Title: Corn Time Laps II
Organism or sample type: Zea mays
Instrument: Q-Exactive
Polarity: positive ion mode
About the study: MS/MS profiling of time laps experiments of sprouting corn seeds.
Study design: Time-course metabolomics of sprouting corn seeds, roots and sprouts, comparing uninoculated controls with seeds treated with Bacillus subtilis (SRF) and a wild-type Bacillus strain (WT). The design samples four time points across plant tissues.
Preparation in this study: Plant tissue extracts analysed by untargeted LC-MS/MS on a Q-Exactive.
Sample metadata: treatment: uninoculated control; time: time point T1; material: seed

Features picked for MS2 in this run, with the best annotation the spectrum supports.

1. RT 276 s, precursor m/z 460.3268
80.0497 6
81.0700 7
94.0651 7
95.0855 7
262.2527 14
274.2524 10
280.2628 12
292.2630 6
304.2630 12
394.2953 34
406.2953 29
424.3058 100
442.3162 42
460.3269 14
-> Likely formula C24H45NO7 ([M+H]+, ion C24H46NO7+). Estimated probability 0.70.
Assigned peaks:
80.0497 = C5H6N+
81.0700 = C6H9+
94.0651 = C6H8N+
95.0855 = C7H11+
262.2527 = C18H32N+ loss of C6H14O7
280.2628 = C18H34NO+ loss of C6H12O6
292.2630 = C19H34NO+ loss of C5H12O6
394.2953 = C23H40NO4+ loss of CH6O3
406.2953 = C24H40NO4+ loss of 3 H2O
424.3058 = C24H42NO5+ loss of 2 H2O
442.3162 = C24H44NO6+ loss of H2O
460.3269 = C24H46NO7+ precursor

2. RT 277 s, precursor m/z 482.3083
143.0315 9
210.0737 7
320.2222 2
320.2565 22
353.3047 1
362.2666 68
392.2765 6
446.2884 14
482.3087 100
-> Ion formula C24H45NNaO7+; adduct and structure open. Another ion of the same compound would help confirm this. Estimated probability 0.94.
Assigned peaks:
143.0315 = C4H8NaO4+
210.0737 = C8H13NNaO4+
320.2565 = C18H35NNaO2+ loss of C6H10O5
362.2666 = C20H37NNaO3+ loss of C4H8O4
392.2765 = C21H39NNaO4+ loss of C3H6O3
482.3087 = C24H45NNaO7+ precursor

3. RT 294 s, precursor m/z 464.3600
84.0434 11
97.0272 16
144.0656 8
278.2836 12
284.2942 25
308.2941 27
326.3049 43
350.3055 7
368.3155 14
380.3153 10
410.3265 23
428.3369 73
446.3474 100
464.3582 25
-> Likely formula C24H49NO7 ([M+H]+, ion C24H50NO7+). Estimated probability 0.99.
Assigned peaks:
84.0434 = C4H6NO+
144.0656 = C6H10NO3+
284.2942 = C18H38NO+ loss of C6H12O6
326.3049 = C20H40NO2+ loss of C4H10O5
350.3055 = C22H40NO2+ loss of C2H10O5
368.3155 = C22H42NO3+ loss of C2H8O4
380.3153 = C23H42NO3+ loss of CH8O4
410.3265 = C24H44NO4+ loss of 3 H2O
428.3369 = C24H46NO5+ loss of 2 H2O
446.3474 = C24H48NO6+ loss of H2O
464.3582 = C24H50NO7+ precursor

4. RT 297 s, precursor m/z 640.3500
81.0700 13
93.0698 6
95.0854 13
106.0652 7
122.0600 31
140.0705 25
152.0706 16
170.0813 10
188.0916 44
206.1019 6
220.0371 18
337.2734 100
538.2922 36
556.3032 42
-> Likely formula C29H54NO12P ([M+H]+, ion C29H55NO12P+). Estimated probability 0.93.
Assigned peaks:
81.0700 = C6H9+
93.0698 = C7H9+
95.0854 = C7H11+
106.0652 = C7H8N+
122.0600 = C7H8NO+
140.0705 = C7H10NO2+
152.0706 = C8H10NO2+
170.0813 = C8H12NO3+
188.0916 = C8H14NO4+
206.1019 = C8H16NO5+
220.0371 = C7H11NO5P+
337.2734 = C21H37O3+
538.2922 = C28H45NO7P+ loss of CH10O5
556.3032 = C28H47NO8P+ loss of CH8O4
Possible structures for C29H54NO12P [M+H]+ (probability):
CCCCCC=CCC=CCCCCCCCC(=O)OCC(O)COP(=O)(O)OCCNCC1(O)OCC(O)C(O)C1O: 39%
CCCCCC=CCC=CCCCCCCCC(=O)OC(CO)COP(=O)(O)OCCNCC1(O)OCC(O)C(O)C1O: 27%
Hexosyl LPE 18:2, CCCCCC=CCC=CCCCCCCCC(=O)OC(CO)COP(=O)(O)OCCNC1OC(CO)C(O)C(O)C1O: 6%
other: 28%

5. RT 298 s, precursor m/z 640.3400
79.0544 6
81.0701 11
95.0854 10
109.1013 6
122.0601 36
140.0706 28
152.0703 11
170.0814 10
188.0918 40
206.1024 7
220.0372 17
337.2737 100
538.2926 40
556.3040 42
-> Likely formula C29H54NO12P ([M+H]+, ion C29H55NO12P+). Estimated probability 0.93.
Assigned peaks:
79.0544 = C6H7+
81.0701 = C6H9+
95.0854 = C7H11+
109.1013 = C8H13+
122.0601 = C7H8NO+
140.0706 = C7H10NO2+
152.0703 = C8H10NO2+
170.0814 = C8H12NO3+
188.0918 = C8H14NO4+
206.1024 = C8H16NO5+
220.0372 = C7H11NO5P+
337.2737 = C21H37O3+
538.2926 = C28H45NO7P+ loss of CH10O5
556.3040 = C28H47NO8P+ loss of CH8O4
Possible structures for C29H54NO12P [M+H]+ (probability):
CCCCCC=CCC=CCCCCCCCC(=O)OCC(O)COP(=O)(O)OCCNCC1(O)OCC(O)C(O)C1O: 39%
CCCCCC=CCC=CCCCCCCCC(=O)OC(CO)COP(=O)(O)OCCNCC1(O)OCC(O)C(O)C1O: 27%
Hexosyl LPE 18:2, CCCCCC=CCC=CCCCCCCCC(=O)OC(CO)COP(=O)(O)OCCNC1OC(CO)C(O)C(O)C1O: 6%
other: 28%

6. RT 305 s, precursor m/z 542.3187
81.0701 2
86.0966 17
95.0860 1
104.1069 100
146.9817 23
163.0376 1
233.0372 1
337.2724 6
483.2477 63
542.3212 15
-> Likely formula C26H50NO7P ([M+Na]+, ion C26H50NNaO7P+). Estimated probability 0.99.
Assigned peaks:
86.0966 = C5H12N+
104.1069 = C5H14NO+
146.9817 = C2H5NaO4P+
483.2477 = C23H41NaO7P+ loss of C3H9N
542.3212 = C26H50NNaO7P+ precursor

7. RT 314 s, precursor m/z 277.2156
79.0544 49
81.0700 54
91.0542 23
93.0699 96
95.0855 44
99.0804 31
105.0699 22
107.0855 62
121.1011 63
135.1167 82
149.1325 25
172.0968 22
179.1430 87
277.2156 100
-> Ion formula C18H29O2+; adduct and structure open. Estimated probability 1.00.
Assigned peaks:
79.0544 = C6H7+ loss of C12H22O2
81.0700 = C6H9+ loss of C12H20O2
91.0542 = C7H7+ loss of C11H22O2
93.0699 = C7H9+ loss of C11H20O2
95.0855 = C7H11+ loss of C11H18O2
99.0804 = C6H11O+ loss of C12H18O
105.0699 = C8H9+ loss of C10H20O2
107.0855 = C8H11+ loss of C10H18O2
121.1011 = C9H13+ loss of C9H16O2
135.1167 = C10H15+ loss of C8H14O2
149.1325 = C11H17+ loss of C7H12O2
179.1430 = C12H19O+ loss of C6H10O
277.2156 = C18H29O2+ precursor

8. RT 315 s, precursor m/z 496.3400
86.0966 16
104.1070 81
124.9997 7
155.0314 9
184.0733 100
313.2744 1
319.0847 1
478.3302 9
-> Level 3: LPC 16:0 | C24H50NO7P | [M+H]+. Branching and the place of the chain on the backbone are not determined.
Assigned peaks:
86.0966 = C5H12N+
104.1070 = C5H14NO+
124.9997 = C2H6O4P+
184.0733 = C5H15NO4P+
478.3302 = C24H49NO6P+ loss of H2O

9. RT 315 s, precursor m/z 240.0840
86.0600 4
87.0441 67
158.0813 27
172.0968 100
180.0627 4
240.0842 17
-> Likely formula C9H15NO5 ([M+Na]+, ion C9H15NNaO5+). Another ion of the same compound would help confirm this. Estimated probability 0.92.
Assigned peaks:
86.0600 = C4H8NO+ loss of C5H7NaO4
87.0441 = C4H7O2+ loss of C5H8NNaO3
158.0813 = C7H12NO3+ loss of C2H3NaO2
172.0968 = C8H14NO3+ loss of CHNaO2
180.0627 = C7H11NNaO3+ loss of C2H4O2
240.0842 = C9H15NNaO5+ precursor

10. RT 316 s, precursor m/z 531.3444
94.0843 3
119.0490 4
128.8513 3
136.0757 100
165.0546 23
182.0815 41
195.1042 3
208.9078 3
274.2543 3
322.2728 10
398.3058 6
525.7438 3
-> Likely formula C30H46N2O6 ([M+H]+, ion C30H47N2O6+). Class: Carboxylic acids and derivatives. Estimated probability 0.99.
Assigned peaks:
119.0490 = C8H7O+
136.0757 = C8H10NO+
165.0546 = C9H9O3+
182.0815 = C9H12NO3+
322.2728 = C20H36NO2+
398.3058 = C26H40NO2+ loss of C4H7NO4
Possible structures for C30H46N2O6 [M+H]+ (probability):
CCCCCC=CCC=CCCCCCCCC(=O)NC(CO)C(=O)NC(Cc1ccc(O)cc1)C(=O)O (in silico): 13%
CCCCCC=CCC=CCCCCCCCC(=O)NC(Cc1ccc(O)cc1)C(=O)NC(CO)C(=O)O (in silico): 10%
other: 77%

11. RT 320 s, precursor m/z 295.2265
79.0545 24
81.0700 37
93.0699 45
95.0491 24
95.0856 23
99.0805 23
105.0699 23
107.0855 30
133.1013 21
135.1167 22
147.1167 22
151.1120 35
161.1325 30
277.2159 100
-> Ion formula C18H31O3+; adduct and structure open. Estimated probability 1.00.
Assigned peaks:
79.0545 = C6H7+
81.0700 = C6H9+
93.0699 = C7H9+
95.0491 = C6H7O+
95.0856 = C7H11+
99.0805 = C6H11O+ loss of C12H20O2
105.0699 = C8H9+ loss of C10H22O3
107.0855 = C8H11+ loss of C10H20O3
133.1013 = C10H13+ loss of C8H18O3
135.1167 = C10H15+ loss of C8H16O3
147.1167 = C11H15+ loss of C7H16O3
151.1120 = C10H15O+ loss of C8H16O2
161.1325 = C12H17+ loss of C6H14O3
277.2159 = C18H29O2+ loss of H2O

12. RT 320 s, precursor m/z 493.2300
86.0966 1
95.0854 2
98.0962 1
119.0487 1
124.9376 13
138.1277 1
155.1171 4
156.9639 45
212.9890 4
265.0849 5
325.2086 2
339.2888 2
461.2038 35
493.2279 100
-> No annotation.

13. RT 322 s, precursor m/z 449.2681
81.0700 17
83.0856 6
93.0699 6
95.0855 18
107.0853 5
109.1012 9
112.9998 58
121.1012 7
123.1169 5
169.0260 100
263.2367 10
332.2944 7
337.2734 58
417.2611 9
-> Likely formula C22H41O7P ([M+H]+, ion C22H42O7P+). Estimated probability 0.96.
Assigned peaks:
81.0700 = C6H9+
83.0856 = C6H11+
93.0699 = C7H9+
95.0855 = C7H11+
107.0853 = C8H11+
109.1012 = C8H13+
112.9998 = CH6O4P+
121.1012 = C9H13+
123.1169 = C9H15+
169.0260 = C4H10O5P+
263.2367 = C18H31O+ loss of C4H11O6P
337.2734 = C21H37O3+ loss of CH5O4P
Possible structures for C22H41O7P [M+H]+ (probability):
CCCCCC=CCC=CCCCCCCCC(=O)OCC(O)COP(=O)(O)OC: 44%
CCCCCC=CCC=CCCCCCCCC(=O)OC(CO)COP(=O)(O)OC (in silico): 5%
other: 51%

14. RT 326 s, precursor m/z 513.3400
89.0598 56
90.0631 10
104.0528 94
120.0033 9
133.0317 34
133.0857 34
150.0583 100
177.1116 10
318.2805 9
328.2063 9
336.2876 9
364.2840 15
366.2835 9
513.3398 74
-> No annotation.

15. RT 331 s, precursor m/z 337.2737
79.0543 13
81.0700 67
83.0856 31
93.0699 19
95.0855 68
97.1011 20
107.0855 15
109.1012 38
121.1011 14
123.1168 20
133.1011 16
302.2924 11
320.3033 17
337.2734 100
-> Ion formula C21H37O3+; adduct and structure open. Estimated probability 1.00.
Assigned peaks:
79.0543 = C6H7+
81.0700 = C6H9+
83.0856 = C6H11+
93.0699 = C7H9+
95.0855 = C7H11+
97.1011 = C7H13+
107.0855 = C8H11+
109.1012 = C8H13+
121.1011 = C9H13+
123.1168 = C9H15+
133.1011 = C10H13+
337.2734 = C21H37O3+ precursor

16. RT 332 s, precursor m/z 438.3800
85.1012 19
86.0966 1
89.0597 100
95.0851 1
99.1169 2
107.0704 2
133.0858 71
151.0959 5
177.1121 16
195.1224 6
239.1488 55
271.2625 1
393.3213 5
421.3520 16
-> Likely formula C23H48O6 ([M+NH4]+, ion C23H52NO6+). Class: Organooxygen compounds. Estimated probability 0.98.
Assigned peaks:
85.1012 = C6H13+
151.0959 = C6H15O4+
195.1224 = C8H19O5+
239.1488 = C10H23O6+ loss of C13H29N
393.3213 = C21H45O6+ loss of C2H7N
421.3520 = C23H49O6+ loss of NH3
Possible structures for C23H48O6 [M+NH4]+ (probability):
2-[2-[2-[2-(2-tridecoxyethoxy)ethoxy]ethoxy]ethoxy]ethanol, CCCCCCCCCCCCCOCCOCCOCCOCCOCCO: 30%
other: 70%

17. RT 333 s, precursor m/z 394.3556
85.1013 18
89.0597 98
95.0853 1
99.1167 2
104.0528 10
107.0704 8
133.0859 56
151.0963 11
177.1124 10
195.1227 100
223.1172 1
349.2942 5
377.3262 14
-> Likely formula C21H44O5 ([M+NH4]+, ion C21H48NO5+). Class: Organooxygen compounds. Estimated probability 0.97.
Assigned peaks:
85.1013 = C6H13+
107.0704 = C4H11O3+
151.0963 = C6H15O4+
195.1227 = C8H19O5+ loss of C13H29N
349.2942 = C19H41O5+ loss of C2H7N
377.3262 = C21H45O5+ loss of NH3
Possible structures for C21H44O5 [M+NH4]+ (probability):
2-[2-[2-(2-tridecoxyethoxy)ethoxy]ethoxy]ethanol, CCCCCCCCCCCCCOCCOCCOCCOCCO: 13%
2-[2-[2-(2-tridecan-7-yloxyethoxy)ethoxy]ethoxy]ethanol, CCCCCCC(CCCCCC)OCCOCCOCCOCCO: 6%
CCCCCCCCCCCC(C)OCCOCCOCCOCCO (in silico): 4%
other: 77%

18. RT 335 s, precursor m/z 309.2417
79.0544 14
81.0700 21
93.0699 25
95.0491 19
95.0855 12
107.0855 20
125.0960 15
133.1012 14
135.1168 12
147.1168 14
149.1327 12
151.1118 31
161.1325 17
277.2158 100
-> Ion formula C19H33O3+; adduct and structure open. Class: Fatty Acyls. Estimated probability 1.00.
Assigned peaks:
79.0544 = C6H7+
81.0700 = C6H9+
93.0699 = C7H9+
95.0491 = C6H7O+
95.0855 = C7H11+
107.0855 = C8H11+
125.0960 = C8H13O+ loss of C11H20O2
133.1012 = C10H13+ loss of C9H20O3
135.1168 = C10H15+ loss of C9H18O3
147.1168 = C11H15+ loss of C8H18O3
149.1327 = C11H17+ loss of C8H16O3
151.1118 = C10H15O+ loss of C9H18O2
161.1325 = C12H17+ loss of C7H16O3
277.2158 = C18H29O2+ loss of CH4O

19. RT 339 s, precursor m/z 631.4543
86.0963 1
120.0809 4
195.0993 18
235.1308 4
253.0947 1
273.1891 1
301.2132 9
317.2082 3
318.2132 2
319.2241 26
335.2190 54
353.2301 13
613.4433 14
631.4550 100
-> Likely formula C36H64O7 ([M+Na]+, ion C36H64NaO7+). Class: Fatty Acyls. Estimated probability 0.95.
Assigned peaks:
195.0993 = C9H16NaO3+
235.1308 = C12H20NaO3+
301.2132 = C18H30NaO2+
317.2082 = C18H30NaO3+
319.2241 = C18H32NaO3+
335.2190 = C18H32NaO4+
613.4433 = C36H62NaO6+ loss of H2O
631.4550 = C36H64NaO7+ precursor

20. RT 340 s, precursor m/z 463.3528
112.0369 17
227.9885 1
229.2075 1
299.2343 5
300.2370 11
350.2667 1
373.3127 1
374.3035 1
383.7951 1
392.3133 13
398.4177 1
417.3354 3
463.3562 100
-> Not annotated.

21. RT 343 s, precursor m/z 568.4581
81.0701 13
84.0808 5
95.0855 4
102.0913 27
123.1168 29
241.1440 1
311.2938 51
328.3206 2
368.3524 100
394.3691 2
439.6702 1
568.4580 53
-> Likely formula C33H61NO6 ([M+H]+, ion C33H62NO6+). Class: Fatty Acyls. Estimated probability 0.97.
Assigned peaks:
81.0701 = C6H9+
84.0808 = C5H10N+
102.0913 = C5H12NO+
123.1168 = C9H15+
311.2938 = C20H39O2+
368.3524 = C23H46NO2+
568.4580 = C33H62NO6+ precursor
Possible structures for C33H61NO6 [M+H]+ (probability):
CCCCCCCCCCCCCCCCCC(=O)OCCN1C(C)(C)CC(OC(=O)CCC(=O)O)CC1(C)C (in silico): 22%
other: 78%

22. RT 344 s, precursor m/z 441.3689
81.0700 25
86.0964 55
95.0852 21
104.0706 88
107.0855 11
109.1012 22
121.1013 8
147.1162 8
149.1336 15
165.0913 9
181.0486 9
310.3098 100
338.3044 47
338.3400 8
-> Likely formula C25H48N2O4 ([M+H]+, ion C25H49N2O4+). Class: Carboxylic acids and derivatives. Estimated probability 0.99.
Assigned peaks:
81.0700 = C6H9+
86.0964 = C5H12N+
95.0852 = C7H11+
104.0706 = C4H10NO2+
107.0855 = C8H11+
109.1012 = C8H13+
121.1013 = C9H13+
147.1162 = C11H15+
165.0913 = C10H13O2+
181.0486 = C9H9O4+
310.3098 = C20H40NO+ loss of C5H9NO3
338.3044 = C21H40NO2+ loss of C4H9NO2
338.3400 = C22H44NO+ loss of C3H5NO3

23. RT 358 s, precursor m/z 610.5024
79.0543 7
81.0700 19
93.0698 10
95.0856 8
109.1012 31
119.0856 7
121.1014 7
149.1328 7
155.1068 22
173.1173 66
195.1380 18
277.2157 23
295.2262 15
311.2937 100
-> Likely formula C36H64O6 ([M+NH4]+, ion C36H68NO6+). Estimated probability 0.90.
Assigned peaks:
79.0543 = C6H7+
81.0700 = C6H9+
93.0698 = C7H9+
95.0856 = C7H11+
109.1012 = C8H13+
119.0856 = C9H11+
121.1014 = C9H13+
149.1328 = C11H17+
155.1068 = C9H15O2+
173.1173 = C9H17O3+
195.1380 = C12H19O2+
277.2157 = C18H29O2+
295.2262 = C18H31O3+
311.2937 = C20H39O2+

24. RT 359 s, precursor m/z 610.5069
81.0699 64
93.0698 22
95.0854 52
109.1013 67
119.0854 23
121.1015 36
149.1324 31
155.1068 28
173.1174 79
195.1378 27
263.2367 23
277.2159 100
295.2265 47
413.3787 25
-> Likely formula C36H64O6 ([M+NH4]+, ion C36H68NO6+). Estimated probability 0.97.
Assigned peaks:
81.0699 = C6H9+
93.0698 = C7H9+
95.0854 = C7H11+
109.1013 = C8H13+
119.0854 = C9H11+
121.1015 = C9H13+
149.1324 = C11H17+
155.1068 = C9H15O2+
173.1174 = C9H17O3+
195.1378 = C12H19O2+
263.2367 = C18H31O+
277.2159 = C18H29O2+
295.2265 = C18H31O3+

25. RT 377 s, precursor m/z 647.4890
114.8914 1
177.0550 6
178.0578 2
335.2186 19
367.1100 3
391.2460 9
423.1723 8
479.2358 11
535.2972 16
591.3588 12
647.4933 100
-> Not annotated.

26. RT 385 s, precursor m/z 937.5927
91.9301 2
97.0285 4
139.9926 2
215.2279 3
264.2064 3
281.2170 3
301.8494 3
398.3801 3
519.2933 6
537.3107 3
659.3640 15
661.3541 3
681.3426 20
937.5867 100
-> No annotation.

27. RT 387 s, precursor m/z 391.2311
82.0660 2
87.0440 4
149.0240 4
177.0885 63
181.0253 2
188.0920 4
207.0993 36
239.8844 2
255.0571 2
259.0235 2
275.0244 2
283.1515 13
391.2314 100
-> C15H30N6O6, seen as [M+H]+; assigned to Hexa(methoxymethyl)melamine, COCN(COC)c1nc(N(COC)COC)nc(N(COC)COC)n1. Class: Organonitrogen compounds. Estimated probability 0.92.
Assigned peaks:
87.0440 = C4H7O2+
149.0240 = C8H5O3+
177.0885 = C7H9N6+
207.0993 = C8H11N6O+ loss of C7H20O5
283.1515 = C13H21N3O4+•
391.2314 = C15H31N6O6+ precursor
Possible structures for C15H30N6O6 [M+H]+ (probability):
Hexa(methoxymethyl)melamine, COCN(COC)c1nc(N(COC)COC)nc(N(COC)COC)n1: 92%
other: 8%

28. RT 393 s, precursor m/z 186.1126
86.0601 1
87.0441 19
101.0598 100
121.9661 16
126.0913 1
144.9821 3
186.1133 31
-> Ion formula C9H16NO3+; adduct and structure open. Estimated probability 0.99.
Assigned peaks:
87.0441 = C4H7O2+ loss of C5H9NO
101.0598 = C5H9O2+ loss of C4H7NO
186.1133 = C9H16NO3+ precursor

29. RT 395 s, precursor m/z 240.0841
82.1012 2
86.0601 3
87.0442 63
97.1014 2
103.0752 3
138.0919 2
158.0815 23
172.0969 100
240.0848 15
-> Likely formula C9H15NO5 ([M+Na]+, ion C9H15NNaO5+). Class: Carboxylic acids and derivatives. Another ion of the same compound would help confirm this. Estimated probability 0.91.
Assigned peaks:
87.0442 = C4H7O2+ loss of C5H8NNaO3
158.0815 = C7H12NO3+ loss of C2H3NaO2
172.0969 = C8H14NO3+ loss of CHNaO2
240.0848 = C9H15NNaO5+ precursor

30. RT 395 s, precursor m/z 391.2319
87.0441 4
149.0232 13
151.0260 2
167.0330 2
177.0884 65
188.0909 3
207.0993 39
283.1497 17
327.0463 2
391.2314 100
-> C15H30N6O6, seen as [M+H]+; assigned to Hexa(methoxymethyl)melamine, COCN(COC)c1nc(N(COC)COC)nc(N(COC)COC)n1. Class: Organonitrogen compounds. Estimated probability 0.92.
Assigned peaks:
87.0441 = C4H7O2+
149.0232 = C8H5O3+
177.0884 = C7H9N6+
207.0993 = C8H11N6O+ loss of C7H20O5
391.2314 = C15H31N6O6+ precursor
Possible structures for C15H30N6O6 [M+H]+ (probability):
Hexa(methoxymethyl)melamine, COCN(COC)c1nc(N(COC)COC)nc(N(COC)COC)n1: 92%
other: 8%

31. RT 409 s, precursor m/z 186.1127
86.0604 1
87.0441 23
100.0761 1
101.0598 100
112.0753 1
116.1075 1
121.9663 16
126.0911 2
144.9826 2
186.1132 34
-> Ion formula C9H16NO3+; adduct and structure open. Estimated probability 0.99.
Assigned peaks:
87.0441 = C4H7O2+ loss of C5H9NO
101.0598 = C5H9O2+ loss of C4H7NO
186.1132 = C9H16NO3+ precursor

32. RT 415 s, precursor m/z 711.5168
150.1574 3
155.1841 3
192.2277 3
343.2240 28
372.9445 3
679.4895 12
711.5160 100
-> Unknown.

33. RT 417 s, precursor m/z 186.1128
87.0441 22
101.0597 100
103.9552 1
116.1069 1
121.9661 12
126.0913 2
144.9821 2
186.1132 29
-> Ion formula C9H16NO3+; adduct and structure open. Estimated probability 0.99.
Assigned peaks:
87.0441 = C4H7O2+ loss of C5H9NO
101.0597 = C5H9O2+ loss of C4H7NO
186.1132 = C9H16NO3+ precursor
